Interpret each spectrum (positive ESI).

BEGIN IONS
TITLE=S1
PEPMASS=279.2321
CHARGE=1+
67.0546 565 C5H7+
69.0702 218 C5H9+
79.0545 191 C6H7+
81.0701 943 C6H9+
93.0700 234 C7H9+
95.0856 999 C7H11+
97.0650 151 C6H9O+
97.1013 143 C7H13+
107.0857 174 C8H11+
109.1014 497 C8H13+
119.0859 169 C9H11+
121.1015 328 C9H13+
123.1172 191 C9H15+
131.0860 133 C10H11+
133.1015 159 C10H13+
135.1173 226 C10H15+
147.1172 246 C11H15+
149.0238 216
161.1326 142 C12H17+
225.1024 139
261.2213 279 C18H29O+
279.2321 721 C18H31O2+ (precursor)
END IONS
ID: The ion is C18H31O2+. Eluted at 275 s.

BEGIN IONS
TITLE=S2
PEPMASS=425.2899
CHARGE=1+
67.0546 262 C5H7+
69.0703 240 C5H9+
79.0545 285 C6H7+
81.0701 999 C6H9+
85.0650 333 C5H9O+
93.0700 359 C7H9+
95.0857 696 C7H11+
99.0806 680 C6H11O+
105.0701 233 C8H9+
107.0857 262 C8H11+
109.1015 326 C8H13+
119.0859 274 C9H11+
121.1015 287 C9H13+
133.1017 316 C10H13+
135.1171 189 C10H15+
145.1015 245 C11H13+
147.1170 202 C11H15+
161.1327 246 C12H17+
263.1644 237 C16H23O3+
355.2636 589
371.2582 214 C24H35O3+
373.2738 200
END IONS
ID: C24H41O6+; most likely C24H40O6 as [M+H]+. No structure assigned. Eluted at 277 s.
Candidates for C24H40O6 [M+H]+, with the chance of each: muqubilone, CC(=O)CCCC(C)(C)C(=O)CCC(C)=CCCC1(C)CCC(C(C)C(=O)O)OO1 (23%) | CCC1C(CCCCCCC2(C)CC(C)(CC(=O)O)OO2)C2C(O)C(O)C=C(C)C12 (4%) | none of these (73%)

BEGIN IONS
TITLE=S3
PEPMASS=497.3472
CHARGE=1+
55.0548 189 C4H7+
67.0547 344 C5H7+
81.0701 999 C6H9+
85.0650 270
93.0700 337 C7H9+
95.0857 591 C7H11+
99.0806 602 C6H11O+
105.0701 187 C8H9+
107.0858 247 C8H11+
109.1015 332 C8H13+
119.0858 274 C9H11+
121.1015 296 C9H13+
131.0860 217 C10H11+
133.1016 261 C10H13+
135.1172 210 C10H15+
145.1017 243 C11H13+
147.1172 193 C11H15+
159.1171 217 C12H15+
161.1328 238 C12H17+
185.1330 200
203.1436 194
221.1539 264
END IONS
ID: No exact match. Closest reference: Panuosterone, CC(C)C(C)(O)CC(O)C(C)(O)C1CCC2(O)C3=CC(=O)C4CC(O)C(O)CC4(C)C3CCC12C ([M+H]+ 495.3316), shifted by +2.0157 (+H2). Likely C28H48O7, observed as [M+H]+. Treat the relationship as a lead only. Eluted at 278 s.

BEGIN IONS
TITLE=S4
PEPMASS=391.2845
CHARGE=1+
81.0701 60 C6H9+
95.0856 75 C7H11+
107.0857 73 C8H11+
109.1014 75 C8H13+
145.1015 475 C11H13+
147.1171 84 C11H15+
149.1327 177 C11H17+
159.1170 61 C12H15+
161.1326 65 C12H17+
199.1487 98 C15H19+
201.1643 95 C15H21+
213.1641 87 C16H21+
215.1796 122 C16H23+
309.2578 999 C23H33+
310.2611 284
319.2422 79 C24H31+
337.2527 222 C24H33O+
338.2561 62
355.2634 593 C24H35O2+
356.2668 169
373.2739 265 C24H37O3+
374.2772 84
END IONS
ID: Putatively 12-Ketolithocholic acid (C24H38O4, [M+H]+): CC(CCC(=O)O)C1CCC2C3CCC4CC(O)CCC4(C)C3CC(=O)C12C. Compound class: Steroids and steroid derivatives. Eluted at 279 s.

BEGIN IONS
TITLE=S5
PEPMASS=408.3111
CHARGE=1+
81.0701 52 C6H9+
107.0857 53 C8H11+
109.1014 63 C8H13+
145.1015 366 C11H13+
147.1172 62 C11H15+
149.1328 151 C11H17+
199.1487 64 C15H19+
201.1644 74 C15H21+
213.1642 54 C16H21+
215.1797 104 C16H23+
245.1538 60
309.2579 999 C23H33+
310.2613 254
319.2422 79
337.2529 239 C24H33O+
338.2562 67
355.2635 758 C24H35O2+
356.2668 205
373.2740 740 C24H37O3+
374.2774 213
391.2846 215 C24H39O4+
392.2881 61
END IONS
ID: C24H38O4, [M+NH4]+: 12-Ketolithocholic acid or an isomer (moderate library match). CC(CCC(=O)O)C1CCC2C3CCC4CC(O)CCC4(C)C3CC(=O)C12C. Belongs to Steroids and steroid derivatives. Eluted at 281 s.

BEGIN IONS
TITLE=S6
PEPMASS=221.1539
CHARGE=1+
67.0546 270 C5H7+
79.0545 345 C6H7+
81.0701 576 C6H9+
91.0542 428 C7H7+
93.0700 477 C7H9+
95.0857 497 C7H11+
105.0700 421 C8H9+
107.0858 410 C8H11+
109.1014 273 C8H13+
119.0859 547 C9H11+
121.1015 418 C9H13+
123.0807 287 C8H11O+
133.1015 367 C10H13+
135.0808 235 C9H11O+
145.1017 247 C11H13+
149.0965 359 C10H13O+
161.1326 999 C12H17+
163.1484 283 C12H19+
185.1333 485 C14H17+
203.1434 599 C14H19O+
205.1592 241
221.1540 604 C14H21O2+ (precursor)
END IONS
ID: The ion is C14H21O2+. Eluted at 285 s.

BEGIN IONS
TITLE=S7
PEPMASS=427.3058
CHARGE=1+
67.0547 278 C5H7+
69.0703 319 C5H9+
79.0545 247 C6H7+
81.0701 999 C6H9+
93.0700 378 C7H9+
95.0857 662 C7H11+
99.0806 559 C6H11O+
105.0701 214 C8H9+
107.0858 273 C8H11+
109.1014 425 C8H13+
119.0859 360 C9H11+
121.1015 343 C9H13+
133.1016 481 C10H13+
135.1172 270 C10H15+
147.1172 255 C11H15+
159.1170 219 C12H15+
161.1328 194 C12H17+
203.1435 234 C14H19O+
221.1541 259 C14H21O2+
355.2634 573 C24H35O2+
356.2671 195
373.2740 402 C24H37O3+
END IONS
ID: C24H43O6+; most likely C24H42O6 as [M+H]+. No structure assigned. Eluted at 289 s.

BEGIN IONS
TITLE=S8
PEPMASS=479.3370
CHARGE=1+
67.0546 383 C5H7+
69.0703 309 C5H9+
79.0544 238 C6H7+
81.0701 999 C6H9+
93.0700 369 C7H9+
95.0857 795 C7H11+
99.0806 460 C6H11O+
101.0599 400 C5H9O2+
105.0701 242 C8H9+
107.0857 304 C8H11+
109.1015 470 C8H13+
111.0444 327 C6H7O2+
119.0859 407 C9H11+
121.1015 385 C9H13+
131.0859 247 C10H11+
133.1015 293 C10H13+
135.1172 332 C10H15+
145.1015 332 C11H13+
147.1174 243 C11H15+
159.1172 267 C12H15+
161.1326 367 C12H17+
221.1539 259 C14H21O2+
END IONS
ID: C28H47O6+; most likely C28H46O6 as [M+H]+. No structure assigned. Eluted at 290 s.

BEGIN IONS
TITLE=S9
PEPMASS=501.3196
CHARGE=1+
69.0703 88 C5H9+
81.0701 242 C6H9+
91.8899 118
93.0702 142 C7H9+
95.0857 147 C7H11+
97.1014 88 C7H13+
99.0808 136 C6H11O+
109.1015 138 C8H13+
121.1016 128 C9H13+
123.1171 88 C9H15+
133.1015 93 C10H13+
137.0967 77 C9H13O+
142.9389 232
159.1169 88 C12H15+
161.1326 78 C12H17+
163.0732 94 C8H12NaO2+
191.0686 124 C9H12NaO3+
191.1050 84 C10H16NaO2+
193.8796 78
261.1468 76 C14H22NaO3+
262.1532 79
501.3195 999 C28H46NaO6+ (precursor)
END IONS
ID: The ion is C28H46NaO6+. Another ion of the same compound would help confirm this. Eluted at 304 s.

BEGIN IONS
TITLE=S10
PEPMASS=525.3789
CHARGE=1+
55.0548 164 C4H7+
67.0546 341 C5H7+
69.0703 301 C5H9+
81.0702 999 C6H9+
83.0858 223 C6H11+
85.0650 171 C5H9O+
93.0700 412 C7H9+
95.0857 734 C7H11+
99.0807 273 C6H11O+
101.0599 188 C5H9O2+
107.0858 305 C8H11+
109.1014 356 C8H13+
119.0859 227 C9H11+
121.1015 313 C9H13+
131.0860 189 C10H11+
133.1016 262 C10H13+
135.1172 266 C10H15+
145.1016 234 C11H13+
147.1173 184 C11H15+
159.1171 202 C12H15+
171.1172 169 C13H15+
251.2010 174
END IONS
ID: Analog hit: 2alpha,3beta,12alpha,21,24(R),25-Hexahydroxylanost-8-ene | CC(C)(O)C(O)CCC(CO)C1CCC2(C)C3=C(CC(O)C12C)C1(C)CC(O)C(O)C(C)(C)C1CC3 | [M+H]+ | delta +15.9949 | +O. Ion C30H53O7+, neutral C30H52O7. The formula is firmer than the structure. Eluted at 304 s.

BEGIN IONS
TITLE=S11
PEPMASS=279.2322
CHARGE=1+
55.0547 180 C4H7+
57.0704 255 C4H9+
67.0546 745 C5H7+
69.0702 334 C5H9+
80.9481 230
81.0701 923 C6H9+
83.0858 255 C6H11+
93.0700 391 C7H9+
95.0856 999 C7H11+
97.0649 162 C6H9O+
107.0857 287 C8H11+
109.1015 418 C8H13+
119.0859 258 C9H11+
121.1014 340 C9H13+
123.1172 346 C9H15+
133.1016 230 C10H13+
135.1172 229 C10H15+
137.1331 151 C10H17+
149.0236 273
173.1331 182
219.0572 279
279.2319 560 C18H31O2+ (precursor)
END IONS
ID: The ion is C18H31O2+. Eluted at 305 s.

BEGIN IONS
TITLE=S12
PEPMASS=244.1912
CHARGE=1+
69.0702 64 C5H9+
81.0701 96 C6H9+
83.0857 116 C6H11+
86.0966 102 C5H12N+
95.0857 164 C7H11+
97.1014 95 C7H13+
107.0858 62 C8H11+
107.9670 74
109.0650 91 C7H9O+
109.1015 74 C8H13+
121.1016 95 C9H13+
123.1172 79 C9H15+
163.1480 187 C12H19+
169.0862 84
173.1330 78 C13H17+
180.1751 391 C12H22N+
181.1588 65 C12H21O+
193.1228 56
198.1865 51 C12H24NO+
208.1701 132 C13H22NO+
226.1804 999 C13H24NO2+
227.1839 180
END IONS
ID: C13H26NO3+; most likely C13H25NO3 as [M+H]+. No structure assigned. Class: Fatty Acyls. Eluted at 311 s.
Candidates for C13H25NO3 [M+H]+, with the chance of each: 13-amino-13-oxotridecanoic acid, NC(=O)CCCCCCCCCCCC(=O)O (in silico) (21%) | none of these (79%)

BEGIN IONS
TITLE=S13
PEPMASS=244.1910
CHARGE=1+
57.0704 59 C4H9+
81.0701 114 C6H9+
83.0857 100 C6H11+
86.0965 150 C5H12N+
90.9768 44
95.0857 141 C7H11+
97.1014 85 C7H13+
107.0858 104 C8H11+
107.9671 100
109.0651 66 C7H9O+
109.1015 43 C8H13+
121.1016 95 C9H13+
125.0963 44 C8H13O+
163.1484 140 C12H19+
169.0863 78
173.1329 45 C13H17+
180.1752 282 C12H22N+
181.1589 45 C12H21O+
198.1863 66 C12H24NO+
208.1699 94 C13H22NO+
226.1804 999 C13H24NO2+
227.1837 150
END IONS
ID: C13H26NO3+; most likely C13H25NO3 as [M+H]+. No structure assigned. Class: Fatty Acyls. Eluted at 323 s.
Candidates for C13H25NO3 [M+H]+, with the chance of each: 13-amino-13-oxotridecanoic acid, NC(=O)CCCCCCCCCCCC(=O)O (in silico) (21%) | none of these (79%)

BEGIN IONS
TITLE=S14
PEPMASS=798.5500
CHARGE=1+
60.0449 207 C2H6NO+
67.0547 133 C5H7+
69.0704 98 C5H9+
81.0701 142 C6H9+
83.0857 147 C6H11+
84.0445 137 C4H6NO+
91.8890 76
95.0857 195 C7H11+
107.0686 60
109.1015 121 C8H13+
227.1554 62
308.2956 96 C20H38NO+
312.2905 77 C19H38NO2+
326.3050 97 C20H40NO2+
408.7733 65
519.3480 72
538.5215 999 C34H68NO3+
539.5250 359
540.5273 87
573.1553 74
637.8426 64
638.2086 66
END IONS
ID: C40H81NO12P+; most likely C40H80NO12P as [M+H]+. No structure assigned. Class: Sphingolipids. Eluted at 340 s.

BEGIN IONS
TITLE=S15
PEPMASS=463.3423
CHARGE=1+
67.0546 408 C5H7+
69.0703 590 C5H9+
79.0545 252 C6H7+
81.0701 999 C6H9+
91.0544 197 C7H7+
93.0701 400 C7H9+
95.0857 547 C7H11+
105.0703 181 C8H9+
107.0858 275 C8H11+
109.0651 320 C7H9O+
109.1017 402 C8H13+
119.0860 222 C9H11+
121.1015 449 C9H13+
127.0757 267 C7H11O2+
133.1018 261 C10H13+
135.1173 196 C10H15+
137.0602 659 C8H9O2+
147.1172 319 C11H15+
161.1327 193 C12H17+
163.1485 242 C12H19+
223.1695 372 C14H23O2+
463.3423 217 C28H47O5+ (precursor)
END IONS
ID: The ion is C28H47O5+. Eluted at 342 s.

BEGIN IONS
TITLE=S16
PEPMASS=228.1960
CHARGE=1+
55.0548 238 C4H7+
67.0546 295 C5H7+
69.0703 223 C5H9+
81.0701 505 C6H9+
83.0858 497 C6H11+
93.0699 161 C7H9+
95.0857 999 C7H11+
97.0650 182 C6H9O+
97.1014 275 C7H13+
100.1123 798 C6H14N+
109.1015 783 C8H13+
111.0808 147 C7H11O+
119.0859 136 C9H11+
133.1017 185 C10H13+
137.0967 147
147.1173 202 C11H15+
151.1485 127 C11H19+
163.9651 176
175.1486 692 C13H19+
184.0999 136
193.1597 305 C13H21O+
209.1654 137
END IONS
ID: The ion is C13H26NO2+. Eluted at 343 s.

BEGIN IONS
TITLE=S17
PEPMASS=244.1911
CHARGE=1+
55.0548 52 C4H7+
69.0703 54 C5H9+
81.0702 113 C6H9+
83.0859 120 C6H11+
86.0967 87 C5H12N+
93.0700 52 C7H9+
95.0858 128 C7H11+
97.0650 61 C6H9O+
97.1016 42 C7H13+
107.0857 132 C8H11+
109.0651 54 C7H9O+
121.1015 92 C9H13+
138.1282 41 C9H16N+
163.1487 172 C12H19+
169.0862 43
173.1330 69 C13H17+
180.1752 270 C12H22N+
181.1592 62 C12H21O+
181.1785 37
208.1697 122 C13H22NO+
226.1805 999 C13H24NO2+
227.1838 149
END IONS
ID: C13H26NO3+; most likely C13H25NO3 as [M+H]+. No structure assigned. Class: Fatty Acyls. Eluted at 348 s.
Candidates for C13H25NO3 [M+H]+, with the chance of each: 13-amino-13-oxotridecanoic acid, NC(=O)CCCCCCCCCCCC(=O)O (in silico) (21%) | none of these (79%)

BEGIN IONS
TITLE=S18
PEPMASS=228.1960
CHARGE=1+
55.0547 227 C4H7+
67.0547 306 C5H7+
69.0702 258 C5H9+
81.0701 430 C6H9+
83.0857 405 C6H11+
93.0700 133 C7H9+
95.0857 999 C7H11+
97.0649 130 C6H9O+
97.1013 301 C7H13+
100.1122 544 C6H14N+
109.1014 675 C8H13+
119.0859 143 C9H11+
121.1016 136 C9H13+
133.1015 254 C10H13+
147.1171 166 C11H15+
151.1484 145 C11H19+
163.9651 146
175.1485 565 C13H19+
193.1594 280 C13H21O+
209.1656 188
212.1649 136 C12H22NO2+
228.1958 168 C13H26NO2+ (precursor)
END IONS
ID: The ion is C13H26NO2+. Eluted at 354 s.

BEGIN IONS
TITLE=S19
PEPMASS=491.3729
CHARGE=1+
55.0548 184 C4H7+
67.0546 364 C5H7+
69.0702 305 C5H9+
81.0701 527 C6H9+
83.0857 176 C6H11+
91.0543 189 C7H7+
93.0701 446 C7H9+
95.0857 999 C7H11+
105.0702 238 C8H9+
109.1015 585 C8H13+
119.0858 391 C9H11+
121.1015 244 C9H13+
123.1172 193 C9H15+
133.1017 227 C10H13+
135.1171 330 C10H15+
137.0966 816 C9H13O+
147.1174 227 C11H15+
155.1070 173 C9H15O2+
163.1483 187 C12H19+
165.0915 415 C10H13O2+
251.2012 161 C16H27O2+
491.3730 166 C30H51O5+ (precursor)
END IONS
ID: The ion is C30H51O5+. Eluted at 358 s.

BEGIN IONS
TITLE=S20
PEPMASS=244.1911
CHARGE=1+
55.0548 52 C4H7+
57.0704 46 C4H9+
67.0547 60 C5H7+
69.0703 67 C5H9+
81.0702 136 C6H9+
83.0858 118 C6H11+
86.0966 79 C5H12N+
91.8893 50
95.0856 99 C7H11+
97.0650 57 C6H9O+
97.1014 60 C7H13+
107.0857 105 C8H11+
109.0650 51 C7H9O+
121.1016 128 C9H13+
163.1483 182 C12H19+
167.1071 46 C10H15O2+
169.0865 60
180.1751 298 C12H22N+
181.1594 77 C12H21O+
208.1700 84 C13H22NO+
226.1804 999 C13H24NO2+
227.1841 111
END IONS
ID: C13H26NO3+; most likely C13H25NO3 as [M+H]+. No structure assigned. Class: Fatty Acyls. Eluted at 360 s.
Candidates for C13H25NO3 [M+H]+, with the chance of each: 13-amino-13-oxotridecanoic acid, NC(=O)CCCCCCCCCCCC(=O)O (in silico) (21%) | none of these (79%)

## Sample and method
Sample origin: Homo sapiens
Mass spectrometer: Q Exactive
Preparation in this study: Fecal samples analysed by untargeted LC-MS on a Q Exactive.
This injection: material: feces; clinical group: inflammatory bowel disease
Project: IBD Stool Samples Metabolomics
